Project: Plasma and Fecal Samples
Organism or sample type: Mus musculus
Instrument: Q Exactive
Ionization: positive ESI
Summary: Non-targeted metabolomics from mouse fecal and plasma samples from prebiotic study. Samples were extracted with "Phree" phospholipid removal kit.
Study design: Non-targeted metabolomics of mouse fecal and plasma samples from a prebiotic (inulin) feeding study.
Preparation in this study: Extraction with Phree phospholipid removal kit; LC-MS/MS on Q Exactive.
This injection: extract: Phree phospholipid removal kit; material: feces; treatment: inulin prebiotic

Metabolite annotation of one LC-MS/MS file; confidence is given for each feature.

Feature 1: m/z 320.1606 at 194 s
- above 60% of base peak: 116.0711 [C5H10NO2+]
- 25-60%: 120.0812 [C8H10N+] / 177.1025 [C10H13N2O+ (C6H9NO3 lost)]
- 5-25%: 127.0869 [C6H11N2O+ (C10H11NO3 lost)] / 205.0975 [C11H13N2O2+ (C5H9NO2 lost)] / 320.1651
- below 5%: 86.0971 / 155.0817 / 274.1915 / 302.1888
Interpretation: C16H22N3O4+; most likely C16H21N3O4 as [M+H]+. No structure assigned. Estimated probability 0.99.
Structure candidates for C16H21N3O4 [M+H]+, most likely first: 46% Gly-Phe-Pro, NCC(=O)NC(Cc1ccccc1)C(=O)N1CCCC1C(=O)O; 9% Phe-Gly-Pro, NC(Cc1ccccc1)C(=O)NCC(=O)N1CCCC1C(=O)O; 45% none of these

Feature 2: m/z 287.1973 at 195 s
- above 60% of base peak: 209.1651 [C12H21N2O+ (C2H6O3 lost)] / 287.1968 [precursor]
- 25-60%: 239.1756 [C13H23N2O2+ (CH4O2 lost)] / 269.1862 [C14H25N2O3+ (H2O lost)]
- 5-25%: 251.1756 [C14H23N2O2+ (2 H2O lost)]
- below 5%: 86.0971 / 124.0999 / 128.0710 / 139.0868 [C7H11N2O+ (C7H16O3 lost)] / 144.0810 / 205.1703 / 207.1493 / 223.1807
Interpretation: Tentative composition C14H27N2O4+. Estimated probability 0.65.
Structure candidates for C14H26N2O4 [M+H]+, most likely first: 11% CC(=O)NCCCCC1CC(O)C2C(O)C(O)CN2C1; 89% none of these

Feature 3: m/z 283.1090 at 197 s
- above 60% of base peak: 188.0708 [C11H10NO2+ (C5H5NO lost)]
- 25-60%: 146.0602 [C9H8NO+ (C7H7NO2 lost)]
- 5-25%: 96.0450 [C5H6NO+ (C11H9NO2 lost)] / 118.0655 [C8H8N+ (C8H7NO3 lost)] / 144.0810 [C10H10N+ (C6H5NO3 lost)]
- below 5%: 170.0601 / 265.1039
Interpretation: Composition C16H15N2O3+; not identified further. Estimated probability 0.94.
Structure candidates for C16H15N2O3 [M]+, most likely first: 23% O=C(O)C(Cc1c[nH]c2ccccc12)[n+]1cccc(O)c1 (in silico); 77% none of these

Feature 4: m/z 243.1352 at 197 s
- above 60% of base peak: 84.0451 [C4H6NO+ (C7H13NO3 lost)] / 86.0971 [C5H12N+ (C6H7NO4 lost)] / 132.1022 [C6H14NO2+ (C5H5NO2 lost)] / 197.1288 [C10H17N2O2+ (CH2O2 lost)]
- 5-25%: 119.0860 [C9H11+ (C2H8N2O4 lost)] / 129.0660 [C5H9N2O2+ (C6H10O2 lost)] / 130.0866 [C6H12NO2+ (C5H7NO2 lost)] / 141.0661 / 147.0806 / 161.0964 / 179.1068 / 189.0911 / 207.1014 / 243.1339 [precursor]
- below 5%: 105.0704 / 133.1015 [C10H13+ (CH6N2O4 lost)] / 172.0871 / 216.0773
Interpretation: Level 3: related to the [M+H]+ ion of Pyroglutamylvaline, CC(C)C(NC(=O)C1CCC(=O)N1)C(=O)O, with +CH2 (+14.0157 Da). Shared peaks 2, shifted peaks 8. Formula C11H18N2O4, [M+H]+. Treat the relationship as a lead only.

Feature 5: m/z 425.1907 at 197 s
- above 60% of base peak: 341.1501 [C19H21N2O4+ (CH8O4 lost)] / 389.1712 [C20H25N2O6+ (2 H2O lost)]
- 25-60%: 116.0711 [C5H10NO2+] / 264.1233 [C14H18NO4+ (C6H11NO4 lost)]
- 5-25%: 84.0816 [C5H10N+] / 86.0971 [C5H12N+] / 114.0554 [C5H8NO2+] / 120.0812 [C8H10N+] / 165.1026 [C9H13N2O+] / 171.0808 [C12H11O+] / 198.0918 [C13H12NO+] / 213.1236 [C10H17N2O3+] / 228.1022 [C14H14NO2+ (C6H15NO6 lost)] / 244.0966 [C14H14NO3+ (C6H15NO5 lost)] / 246.1118 [C14H16NO3+ (C6H13NO5 lost)] / 263.1392 [C14H19N2O3+ (C6H10O5 lost)] / 407.1812 [C20H27N2O7+ (H2O lost)] / 425.1917 [precursor]
Interpretation: C20H29N2O8+; most likely C20H28N2O8 as [M+H]+. No structure assigned. Estimated probability 0.95.
Structure candidates for C20H28N2O8 [M+H]+, most likely first: 13% O=C(CNC(Cc1ccccc1)C(=O)N1CCCC1C(=O)O)C(O)C(O)C(O)CO (in silico); 4% O=C(O)C1CCCN1C(=O)C(Cc1ccccc1)NCC1(O)OC(CO)C(O)C1O (in silico); 83% none of these
